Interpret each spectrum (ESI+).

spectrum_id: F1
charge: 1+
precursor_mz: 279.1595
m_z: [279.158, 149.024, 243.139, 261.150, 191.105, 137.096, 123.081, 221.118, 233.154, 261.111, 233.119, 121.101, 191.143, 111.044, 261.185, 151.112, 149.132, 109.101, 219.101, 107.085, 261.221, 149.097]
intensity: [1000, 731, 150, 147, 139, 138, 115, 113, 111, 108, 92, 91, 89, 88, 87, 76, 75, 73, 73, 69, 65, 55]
label: ["C16H23O4+ (precursor)", "C8H5O3+ (C8H18O lost)", "C16H19O2+ (2 H2O lost)", "C16H21O3+ (H2O lost)", null, "C9H13O+ (C7H10O3 lost)", "C8H11O+ (C8H12O3 lost)", "C13H17O3+ (C3H6O lost)", "C15H21O2+ (CH2O2 lost)", null, "C14H17O3+ (C2H6O lost)", "C9H13+ (C7H10O4 lost)", "C13H19O+ (C3H4O3 lost)", "C6H7O2+ (C10H16O2 lost)", null, "C10H15O+ (C6H8O3 lost)", "C11H17+ (C5H6O4 lost)", "C8H13+ (C8H10O4 lost)", "C13H15O3+ (C3H8O lost)", "C8H11+ (C8H12O4 lost)", null, "C10H13O+ (C6H10O3 lost)"]
Interpretation: Likely formula C16H22O4 ([M+H]+, ion C16H23O4+). Confidence 0.85. RT = 66 s.
Chance of each structure for C16H22O4 [M+H]+: Dibutyl phthalate, CCCCOC(=O)c1ccccc1C(=O)OCCCC 0.16; other 0.84

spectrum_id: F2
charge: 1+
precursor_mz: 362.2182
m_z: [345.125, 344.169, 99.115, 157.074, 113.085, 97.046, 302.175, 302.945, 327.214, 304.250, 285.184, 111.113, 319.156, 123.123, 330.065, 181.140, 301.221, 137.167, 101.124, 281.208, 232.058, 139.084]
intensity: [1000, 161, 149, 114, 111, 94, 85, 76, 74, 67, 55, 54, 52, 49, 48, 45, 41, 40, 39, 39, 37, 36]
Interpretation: No annotation. RT = 71 s

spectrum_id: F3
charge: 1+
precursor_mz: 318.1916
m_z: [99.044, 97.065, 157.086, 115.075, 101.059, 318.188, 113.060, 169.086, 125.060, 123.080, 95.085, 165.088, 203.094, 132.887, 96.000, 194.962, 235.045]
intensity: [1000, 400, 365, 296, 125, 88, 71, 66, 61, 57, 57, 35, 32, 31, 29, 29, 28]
label: ["C5H7O2+", "C6H9O+", "C8H13O3+ (C7H15NO3 lost)", "C6H11O2+", "C5H9O2+", null, "C6H9O2+", "C9H13O3+ (C6H15NO3 lost)", "C7H9O2+ (C8H19NO4 lost)", "C8H11O+ (C7H17NO5 lost)", "C7H11+", null, null, null, null, null, null]
Interpretation: Likely formula C15H24O6 ([M+NH4]+, ion C15H28NO6+). Confidence 0.93. RT = 71 s

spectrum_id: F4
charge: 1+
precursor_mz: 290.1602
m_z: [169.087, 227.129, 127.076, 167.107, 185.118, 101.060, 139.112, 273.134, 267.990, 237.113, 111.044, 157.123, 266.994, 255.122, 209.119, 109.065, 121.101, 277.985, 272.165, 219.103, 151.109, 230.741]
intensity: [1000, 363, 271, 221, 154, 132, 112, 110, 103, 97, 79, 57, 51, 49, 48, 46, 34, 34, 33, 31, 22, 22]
label: ["C9H13O3+ (C4H11NO3 lost)", "C12H19O4+ (CH5NO2 lost)", "C7H11O2+ (C6H13NO4 lost)", "C10H15O2+ (C3H9NO4 lost)", "C10H17O3+ (C3H7NO3 lost)", "C5H9O2+ (C8H15NO4 lost)", "C9H15O+ (C4H9NO5 lost)", "C13H21O6+ (NH3 lost)", null, "C13H17O4+ (2 H2O + NH3 lost)", "C6H7O2+ (C7H17NO4 lost)", "C9H17O2+ (C4H7NO4 lost)", null, "C13H19O5+ (H2O + NH3 lost)", "C12H17O3+ (CH7NO3 lost)", "C7H9O+ (C6H15NO5 lost)", null, null, null, null, null, null]
Interpretation: The ion is C13H24NO6+. Confidence 0.99. RT = 74 s

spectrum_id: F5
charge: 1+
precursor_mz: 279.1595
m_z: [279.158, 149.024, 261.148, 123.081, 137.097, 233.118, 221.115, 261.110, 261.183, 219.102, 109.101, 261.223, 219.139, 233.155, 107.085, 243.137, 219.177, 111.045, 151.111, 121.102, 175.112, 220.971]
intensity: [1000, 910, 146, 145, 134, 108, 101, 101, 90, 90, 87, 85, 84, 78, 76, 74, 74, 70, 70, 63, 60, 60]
label: ["C16H23O4+ (precursor)", "C8H5O3+ (C8H18O lost)", "C16H21O3+ (H2O lost)", "C8H11O+ (C8H12O3 lost)", "C9H13O+ (C7H10O3 lost)", "C14H17O3+ (C2H6O lost)", null, null, null, "C13H15O3+ (C3H8O lost)", "C8H13+ (C8H10O4 lost)", null, "C14H19O2+ (C2H4O2 lost)", "C15H21O2+ (CH2O2 lost)", "C8H11+ (C8H12O4 lost)", "C16H19O2+ (2 H2O lost)", null, "C6H7O2+ (C10H16O2 lost)", "C10H15O+ (C6H8O3 lost)", "C9H13+ (C7H10O4 lost)", "C12H15O+ (C4H8O3 lost)", null]
Interpretation: Likely formula C16H22O4 ([M+H]+, ion C16H23O4+). Confidence 0.85. RT = 90 s.
Chance of each structure for C16H22O4 [M+H]+: Dibutyl phthalate, CCCCOC(=O)c1ccccc1C(=O)OCCCC 0.27; bis(prop-1-ynyl) decanedioate, CC#COC(=O)CCCCCCCCC(=O)OC#CC 0.05; other 0.68

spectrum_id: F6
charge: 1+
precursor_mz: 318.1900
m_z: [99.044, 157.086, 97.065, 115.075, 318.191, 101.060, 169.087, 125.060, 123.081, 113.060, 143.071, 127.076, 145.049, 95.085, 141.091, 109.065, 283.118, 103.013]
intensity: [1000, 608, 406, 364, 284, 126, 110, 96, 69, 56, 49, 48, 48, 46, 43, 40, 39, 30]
label: ["C5H7O2+", "C8H13O3+ (C7H15NO3 lost)", "C6H9O+", "C6H11O2+", "C15H28NO6+ (precursor)", "C5H9O2+", "C9H13O3+ (C6H15NO3 lost)", "C7H9O2+ (C8H19NO4 lost)", "C8H11O+ (C7H17NO5 lost)", "C6H9O2+", "C7H11O3+ (C8H17NO3 lost)", "C7H11O2+ (C8H17NO4 lost)", "C6H9O4+ (C9H19NO2 lost)", "C7H11+", "C8H13O2+ (C7H15NO4 lost)", null, null, null]
Interpretation: Likely formula C15H24O6 ([M+NH4]+, ion C15H28NO6+). Confidence 0.93. RT = 95 s

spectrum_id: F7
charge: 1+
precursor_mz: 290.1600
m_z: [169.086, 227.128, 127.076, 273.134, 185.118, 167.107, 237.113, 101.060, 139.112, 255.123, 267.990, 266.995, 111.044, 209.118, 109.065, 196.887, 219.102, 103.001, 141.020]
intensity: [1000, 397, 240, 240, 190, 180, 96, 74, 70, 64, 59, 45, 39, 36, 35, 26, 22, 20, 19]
label: ["C9H13O3+ (C4H11NO3 lost)", "C12H19O4+ (CH5NO2 lost)", "C7H11O2+ (C6H13NO4 lost)", "C13H21O6+ (NH3 lost)", "C10H17O3+ (C3H7NO3 lost)", "C10H15O2+ (C3H9NO4 lost)", "C13H17O4+ (2 H2O + NH3 lost)", "C5H9O2+ (C8H15NO4 lost)", "C9H15O+ (C4H9NO5 lost)", "C13H19O5+ (H2O + NH3 lost)", null, null, null, null, null, null, null, null, null]
Interpretation: The ion is C13H24NO6+. Confidence 0.99. RT = 96 s

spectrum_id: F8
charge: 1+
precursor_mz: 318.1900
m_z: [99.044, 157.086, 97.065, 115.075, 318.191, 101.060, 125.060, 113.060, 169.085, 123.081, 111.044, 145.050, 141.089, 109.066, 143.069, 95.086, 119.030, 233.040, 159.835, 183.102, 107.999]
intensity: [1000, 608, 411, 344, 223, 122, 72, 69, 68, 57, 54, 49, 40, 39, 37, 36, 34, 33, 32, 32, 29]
label: ["C5H7O2+", "C8H13O3+ (C7H15NO3 lost)", "C6H9O+", "C6H11O2+", "C15H28NO6+ (precursor)", "C5H9O2+", "C7H9O2+ (C8H19NO4 lost)", "C6H9O2+", null, "C8H11O+ (C7H17NO5 lost)", "C6H7O2+", "C6H9O4+ (C9H19NO2 lost)", null, null, null, null, null, null, null, null, null]
Interpretation: Likely formula C15H24O6 ([M+NH4]+, ion C15H28NO6+). Confidence 0.93. RT = 109 s

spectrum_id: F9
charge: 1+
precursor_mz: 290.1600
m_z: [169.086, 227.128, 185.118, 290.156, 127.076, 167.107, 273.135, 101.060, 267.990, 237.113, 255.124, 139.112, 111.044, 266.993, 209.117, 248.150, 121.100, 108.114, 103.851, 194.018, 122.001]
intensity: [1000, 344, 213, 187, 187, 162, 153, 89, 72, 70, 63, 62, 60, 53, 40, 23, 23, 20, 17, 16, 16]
label: ["C9H13O3+ (C4H11NO3 lost)", "C12H19O4+ (CH5NO2 lost)", "C10H17O3+ (C3H7NO3 lost)", null, "C7H11O2+ (C6H13NO4 lost)", "C10H15O2+ (C3H9NO4 lost)", "C13H21O6+ (NH3 lost)", "C5H9O2+ (C8H15NO4 lost)", null, "C13H17O4+ (2 H2O + NH3 lost)", "C13H19O5+ (H2O + NH3 lost)", "C9H15O+ (C4H9NO5 lost)", "C6H7O2+ (C7H17NO4 lost)", null, "C12H17O3+ (CH7NO3 lost)", null, null, null, null, null, null]
Interpretation: The ion is C13H24NO6+. Confidence 0.99. RT = 110 s

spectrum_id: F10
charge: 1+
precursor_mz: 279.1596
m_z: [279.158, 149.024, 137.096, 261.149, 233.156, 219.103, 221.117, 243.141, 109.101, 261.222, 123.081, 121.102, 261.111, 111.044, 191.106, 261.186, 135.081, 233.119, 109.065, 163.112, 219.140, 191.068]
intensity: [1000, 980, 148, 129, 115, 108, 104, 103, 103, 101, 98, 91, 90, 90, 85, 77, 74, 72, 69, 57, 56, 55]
label: ["C16H23O4+ (precursor)", "C8H5O3+ (C8H18O lost)", "C9H13O+ (C7H10O3 lost)", "C16H21O3+ (H2O lost)", "C15H21O2+ (CH2O2 lost)", "C13H15O3+ (C3H8O lost)", "C13H17O3+ (C3H6O lost)", null, "C8H13+ (C8H10O4 lost)", null, "C8H11O+ (C8H12O3 lost)", "C9H13+ (C7H10O4 lost)", null, "C6H7O2+ (C10H16O2 lost)", "C12H15O2+ (C4H8O2 lost)", null, "C9H11O+ (C7H12O3 lost)", "C14H17O3+ (C2H6O lost)", "C7H9O+ (C9H14O3 lost)", "C11H15O+ (C5H8O3 lost)", "C14H19O2+ (C2H4O2 lost)", null]
Interpretation: Likely formula C16H22O4 ([M+H]+, ion C16H23O4+). Confidence 1.00. RT = 114 s.
Chance of each structure for C16H22O4 [M+H]+: Dibutyl phthalate, CCCCOC(=O)c1ccccc1C(=O)OCCCC 0.16; MEHP, CCCCC(CC)COC(=O)c1ccccc1C(=O)O 0.09; Octyl hydrogen phthalate, CCCCCCCCOC(=O)c1ccccc1C(=O)O 0.09; Diisobutyl phthalate, CC(C)COC(=O)c1ccccc1C(=O)OCC(C)C 0.03; other 0.63

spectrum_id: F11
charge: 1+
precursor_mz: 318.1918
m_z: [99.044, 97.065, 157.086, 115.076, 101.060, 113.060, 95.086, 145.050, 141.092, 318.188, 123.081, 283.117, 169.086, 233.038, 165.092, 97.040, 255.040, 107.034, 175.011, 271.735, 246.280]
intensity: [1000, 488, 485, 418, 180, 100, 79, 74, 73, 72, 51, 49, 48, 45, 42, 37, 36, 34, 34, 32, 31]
label: ["C5H7O2+", "C6H9O+", "C8H13O3+ (C7H15NO3 lost)", "C6H11O2+", "C5H9O2+", "C6H9O2+", "C7H11+", "C6H9O4+ (C9H19NO2 lost)", "C8H13O2+ (C7H15NO4 lost)", "C15H28NO6+ (precursor)", "C8H11O+ (C7H17NO5 lost)", null, "C9H13O3+ (C6H15NO3 lost)", null, "C10H13O2+ (C5H15NO4 lost)", null, null, null, null, null, null]
Interpretation: Likely formula C15H24O6 ([M+NH4]+, ion C15H28NO6+). Confidence 0.92. RT = 120 s

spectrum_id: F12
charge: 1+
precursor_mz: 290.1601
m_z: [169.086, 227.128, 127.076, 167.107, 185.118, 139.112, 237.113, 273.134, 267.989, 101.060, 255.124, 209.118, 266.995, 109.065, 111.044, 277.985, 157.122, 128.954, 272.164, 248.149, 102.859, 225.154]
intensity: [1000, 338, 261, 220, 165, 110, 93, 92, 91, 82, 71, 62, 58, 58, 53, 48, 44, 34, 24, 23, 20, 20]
label: ["C9H13O3+ (C4H11NO3 lost)", "C12H19O4+ (CH5NO2 lost)", "C7H11O2+ (C6H13NO4 lost)", "C10H15O2+ (C3H9NO4 lost)", "C10H17O3+ (C3H7NO3 lost)", "C9H15O+ (C4H9NO5 lost)", "C13H17O4+ (2 H2O + NH3 lost)", "C13H21O6+ (NH3 lost)", null, "C5H9O2+ (C8H15NO4 lost)", "C13H19O5+ (H2O + NH3 lost)", "C12H17O3+ (CH7NO3 lost)", null, "C7H9O+ (C6H15NO5 lost)", "C6H7O2+ (C7H17NO4 lost)", null, "C9H17O2+ (C4H7NO4 lost)", null, null, null, null, null]
Interpretation: The ion is C13H24NO6+. Confidence 0.99. RT = 123 s

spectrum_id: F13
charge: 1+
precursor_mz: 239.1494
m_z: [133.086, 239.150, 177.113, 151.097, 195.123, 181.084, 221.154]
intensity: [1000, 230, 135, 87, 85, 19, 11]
label: ["C6H13O3+ (piece *CCOCCOCCO)", "C10H23O6+ (precursor)", "C8H17O4+ (piece *CCOCCOCCOCCO)", "C6H15O4+ (piece *OCCOCCOCCO)", "C8H19O5+ (C2H4O lost)", null, null]
Interpretation: Best structure, with high confidence: pentaethylene glycol, OCCOCCOCCOCCOCCO (C10H22O6, [M+H]+). Confidence 0.93. RT = 147 s.
Chance of each structure for C10H22O6 [M+H]+: pentaethylene glycol, OCCOCCOCCOCCOCCO 0.93; other 0.07

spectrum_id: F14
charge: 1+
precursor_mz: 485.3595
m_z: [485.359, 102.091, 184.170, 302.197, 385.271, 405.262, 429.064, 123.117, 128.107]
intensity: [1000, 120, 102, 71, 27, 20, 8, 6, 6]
label: ["C26H49N2O6+ (precursor)", "C5H12NO+", "C11H22NO+", "C15H28NO5+ (C11H21NO lost)", "C20H37N2O5+ (C6H12O lost)", null, null, "C9H15+", "C7H14NO+"]
Interpretation: Likely formula C26H48N2O6 ([M+H]+, ion C26H49N2O6+). Class: Piperidines. Confidence 0.99. RT = 204 s.
Chance of each structure for C26H48N2O6 [M+H]+: CC1(C)CC(OC(=O)CCC(=O)OC2CC(C)(C)N(CCO)C(C)(C)C2)CC(C)(C)N1CCO 0.49; CCON1C(C)(C)CC(OC(=O)CCC(=O)OC2CC(C)(C)N(OCC)C(C)(C)C2)CC1(C)C 0.05; other 0.46

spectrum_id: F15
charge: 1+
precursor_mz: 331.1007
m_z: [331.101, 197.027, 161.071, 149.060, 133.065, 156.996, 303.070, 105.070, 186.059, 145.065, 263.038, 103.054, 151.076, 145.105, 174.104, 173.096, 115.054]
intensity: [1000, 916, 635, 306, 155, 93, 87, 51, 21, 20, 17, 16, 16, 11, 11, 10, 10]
label: ["C18H19O4S+ (precursor)", "C9H9O3S+ (piece *S(=O)(=O)c1ccc(O)c(CC=C)c1)", null, "C9H9O2+ (C9H10O2S lost)", "C9H9O+ (piece *c1ccc(O)c(CC=C)c1)", "C6H5O3S+ (C12H14O lost)", "C16H15O4S+ (C2H4 lost)", "C8H9+", null, "C10H9O+ (C8H10O3S lost)", null, null, null, null, null, null, null]
Interpretation: [M+H]+ of 4,4'-Sulfonylbis[2-(prop-2-en-1-yl)phenol] (C18H18O4S); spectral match. C=CCc1cc(S(=O)(=O)c2ccc(O)c(CC=C)c2)ccc1O. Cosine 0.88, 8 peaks. RT = 208 s

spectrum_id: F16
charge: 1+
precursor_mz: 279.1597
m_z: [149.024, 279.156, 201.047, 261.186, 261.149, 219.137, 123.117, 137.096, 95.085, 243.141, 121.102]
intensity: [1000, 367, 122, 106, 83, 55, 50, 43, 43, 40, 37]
label: ["C8H5O3+ (C8H18O lost)", null, null, null, "C16H21O3+ (H2O lost)", "C14H19O2+ (C2H4O2 lost)", "C9H15+ (C7H8O4 lost)", "C9H13O+ (C7H10O3 lost)", "C7H11+ (C9H12O4 lost)", null, null]
Interpretation: Likely formula C16H22O4 ([M+H]+, ion C16H23O4+). Class: Benzene and substituted derivatives. Confidence 0.74. RT = 209 s.
Chance of each structure for C16H22O4 [M+H]+: Dibutyl phthalate, CCCCOC(=O)c1ccccc1C(=O)OCCCC 0.30; MEHP, CCCCC(CC)COC(=O)c1ccccc1C(=O)O 0.17; Diisobutyl phthalate, CC(C)COC(=O)c1ccccc1C(=O)OCC(C)C 0.13; Octyl hydrogen phthalate, CCCCCCCCOC(=O)c1ccccc1C(=O)O 0.06; other 0.34

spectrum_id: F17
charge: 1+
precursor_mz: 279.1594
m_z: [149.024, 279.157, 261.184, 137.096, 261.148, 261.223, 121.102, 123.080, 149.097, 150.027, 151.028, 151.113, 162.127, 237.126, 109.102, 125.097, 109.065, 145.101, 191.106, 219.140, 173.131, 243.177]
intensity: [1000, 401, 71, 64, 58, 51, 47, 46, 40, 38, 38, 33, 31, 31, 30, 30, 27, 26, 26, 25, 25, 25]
label: ["C8H5O3+ (C8H18O lost)", "C16H23O4+ (precursor)", null, "C9H13O+ (C7H10O3 lost)", "C16H21O3+ (H2O lost)", null, "C9H13+ (C7H10O4 lost)", "C8H11O+ (C8H12O3 lost)", null, null, null, null, null, null, null, null, null, null, null, null, null, null]
Interpretation: Likely formula C16H22O4 ([M+H]+, ion C16H23O4+). Confidence 1.00. RT = 226 s.
Chance of each structure for C16H22O4 [M+H]+: Dibutyl phthalate, CCCCOC(=O)c1ccccc1C(=O)OCCCC 0.27; Octyl hydrogen phthalate, CCCCCCCCOC(=O)c1ccccc1C(=O)O 0.10; Diisobutyl phthalate, CC(C)COC(=O)c1ccccc1C(=O)OCC(C)C 0.05; bis(prop-1-ynyl) decanedioate, CC#COC(=O)CCCCCCCCC(=O)OC#CC 0.03; other 0.55

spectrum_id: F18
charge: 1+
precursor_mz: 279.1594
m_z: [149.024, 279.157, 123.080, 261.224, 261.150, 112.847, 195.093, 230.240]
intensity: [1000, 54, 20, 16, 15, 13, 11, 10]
label: ["C8H5O3+ (C8H18O lost)", "C16H23O4+ (precursor)", null, null, null, null, null, null]
Interpretation: Likely formula C16H22O4 ([M+H]+, ion C16H23O4+). Confidence 1.00. RT = 350 s.
Chance of each structure for C16H22O4 [M+H]+: Dibutyl phthalate, CCCCOC(=O)c1ccccc1C(=O)OCCCC 0.30; MEHP, CCCCC(CC)COC(=O)c1ccccc1C(=O)O 0.12; Octyl hydrogen phthalate, CCCCCCCCOC(=O)c1ccccc1C(=O)O 0.07; Diisobutyl phthalate, CC(C)COC(=O)c1ccccc1C(=O)OCC(C)C 0.07; other 0.44

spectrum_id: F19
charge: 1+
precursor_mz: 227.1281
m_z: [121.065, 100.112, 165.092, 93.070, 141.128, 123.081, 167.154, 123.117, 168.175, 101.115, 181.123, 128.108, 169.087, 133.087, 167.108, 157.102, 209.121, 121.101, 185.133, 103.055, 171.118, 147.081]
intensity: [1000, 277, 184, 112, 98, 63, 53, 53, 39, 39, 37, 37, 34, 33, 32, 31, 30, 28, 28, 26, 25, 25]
label: ["C8H9O+ (C4H10O3 lost)", null, "C10H13O2+ (C2H6O2 lost)", "C7H9+ (C5H10O4 lost)", "C9H17O+ (C3H2O3 lost)", "C8H11O+ (C4H8O3 lost)", null, "C9H15+ (C3H4O4 lost)", null, null, null, null, null, null, null, null, null, null, null, null, null, null]
Interpretation: Likely formula C12H18O4 ([M+H]+, ion C12H19O4+). Confidence 0.97. RT = 384 s.
Chance of each structure for C12H18O4 [M+H]+: 2-[2-(2-phenoxyethoxy)ethoxy]ethanol, OCCOCCOCCOc1ccccc1 0.24; other 0.76

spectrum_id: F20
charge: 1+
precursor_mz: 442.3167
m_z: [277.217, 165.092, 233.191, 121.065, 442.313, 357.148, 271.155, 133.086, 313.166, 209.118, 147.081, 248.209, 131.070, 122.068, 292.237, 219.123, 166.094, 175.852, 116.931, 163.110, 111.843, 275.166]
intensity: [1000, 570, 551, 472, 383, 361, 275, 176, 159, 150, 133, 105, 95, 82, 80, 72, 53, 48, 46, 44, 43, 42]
label: ["C18H29O2+ (C6H15NO4 lost)", "C10H13O2+", "C16H25O+", "C8H9O+", "C24H44NO6+ (precursor)", null, "C14H23O5+ (C10H21NO lost)", null, "C16H25O6+ (C8H19N lost)", "C12H17O3+", "C10H11O+", null, "C6H11O3+", null, null, "C10H19O5+", null, null, null, null, null, null]
Interpretation: Likely formula C24H40O6 ([M+NH4]+, ion C24H44NO6+). Class: Benzene and substituted derivatives. Confidence 0.95. RT = 403 s

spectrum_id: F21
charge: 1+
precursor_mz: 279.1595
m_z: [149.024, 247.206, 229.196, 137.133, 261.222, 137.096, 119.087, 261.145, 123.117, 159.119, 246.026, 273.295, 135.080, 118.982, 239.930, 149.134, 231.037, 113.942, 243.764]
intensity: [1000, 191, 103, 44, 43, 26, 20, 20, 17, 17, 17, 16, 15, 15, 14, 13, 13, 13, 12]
label: ["C8H5O3+ (C8H18O lost)", null, null, "C10H17+ (C6H6O4 lost)", null, null, null, null, null, null, null, null, null, null, null, null, null, null, null]
Interpretation: Likely formula C16H22O4 ([M+H]+, ion C16H23O4+). Class: Benzene and substituted derivatives. Confidence 0.92. RT = 408 s.
Chance of each structure for C16H22O4 [M+H]+: Dibutyl phthalate, CCCCOC(=O)c1ccccc1C(=O)OCCCC 0.16; Octyl hydrogen phthalate, CCCCCCCCOC(=O)c1ccccc1C(=O)O 0.04; Diisobutyl phthalate, CC(C)COC(=O)c1ccccc1C(=O)OCC(C)C 0.04; other 0.76

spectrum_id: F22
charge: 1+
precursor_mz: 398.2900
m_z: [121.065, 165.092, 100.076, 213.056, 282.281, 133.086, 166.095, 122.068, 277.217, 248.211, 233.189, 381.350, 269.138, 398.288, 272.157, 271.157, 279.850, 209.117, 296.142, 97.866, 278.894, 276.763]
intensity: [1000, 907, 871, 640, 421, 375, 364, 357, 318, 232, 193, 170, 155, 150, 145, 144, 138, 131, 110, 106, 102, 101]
label: ["C8H9O+", "C10H13O2+", null, null, "C18H36NO+ (C4H4O4 lost)", null, null, null, "C18H29O2+ (C4H11NO3 lost)", null, "C16H25O+ (C6H15NO4 lost)", null, "C14H21O5+ (C8H19N lost)", "C22H40NO5+ (precursor)", null, null, null, "C12H17O3+ (C10H23NO2 lost)", null, null, null, null]
Interpretation: The ion is C22H40NO5+. Confidence 0.94. RT = 416 s

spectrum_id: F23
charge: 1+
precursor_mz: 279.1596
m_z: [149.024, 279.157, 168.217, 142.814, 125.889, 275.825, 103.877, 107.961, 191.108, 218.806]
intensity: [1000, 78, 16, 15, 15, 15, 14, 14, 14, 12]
label: ["C8H5O3+ (C8H18O lost)", "C16H23O4+ (precursor)", null, null, null, null, null, null, null, null]
Interpretation: Likely formula C16H22O4 ([M+H]+, ion C16H23O4+). Class: Benzene and substituted derivatives. Confidence 0.95. RT = 519 s.
Chance of each structure for C16H22O4 [M+H]+: Diisobutyl phthalate, CC(C)COC(=O)c1ccccc1C(=O)OCC(C)C 0.23; Octyl hydrogen phthalate, CCCCCCCCOC(=O)c1ccccc1C(=O)O 0.06; Dibutyl phthalate, CCCCOC(=O)c1ccccc1C(=O)OCCCC 0.06; other 0.65

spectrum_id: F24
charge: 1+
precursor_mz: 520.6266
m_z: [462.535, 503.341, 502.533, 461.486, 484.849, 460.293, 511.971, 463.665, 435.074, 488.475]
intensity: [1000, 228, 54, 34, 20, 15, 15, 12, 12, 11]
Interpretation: Unknown. RT = 582 s

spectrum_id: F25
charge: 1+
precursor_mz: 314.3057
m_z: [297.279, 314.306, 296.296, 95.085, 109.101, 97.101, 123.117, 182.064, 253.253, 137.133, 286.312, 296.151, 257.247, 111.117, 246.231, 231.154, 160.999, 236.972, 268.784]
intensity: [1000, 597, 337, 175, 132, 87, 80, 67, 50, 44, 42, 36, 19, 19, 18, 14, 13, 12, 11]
label: ["C19H37O2+ (NH3 lost)", "C19H40NO2+ (precursor)", "C19H38NO+ (H2O lost)", "C7H11+", "C8H13+", "C7H13+", "C9H15+ (C10H25NO2 lost)", null, "C17H33O+ (C2H7NO lost)", null, null, null, null, "C8H15+", null, null, null, null, null]
Interpretation: C19H39NO2, seen as [M+H]+. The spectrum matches Heptadecanoyl Ethanolamide, CCCCCCCCCCCCCCCCC(=O)NCCO (MSI level 2). Branching and double-bond position are not determined by this spectrum. (Organic nitrogen compounds / Organonitrogen compounds). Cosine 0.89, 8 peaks. RT = 588 s

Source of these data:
MS platform: LTQ Velos ETD
Run type: pooled QC
Method: LC-MS/MS lipidomics, positive mode
Project: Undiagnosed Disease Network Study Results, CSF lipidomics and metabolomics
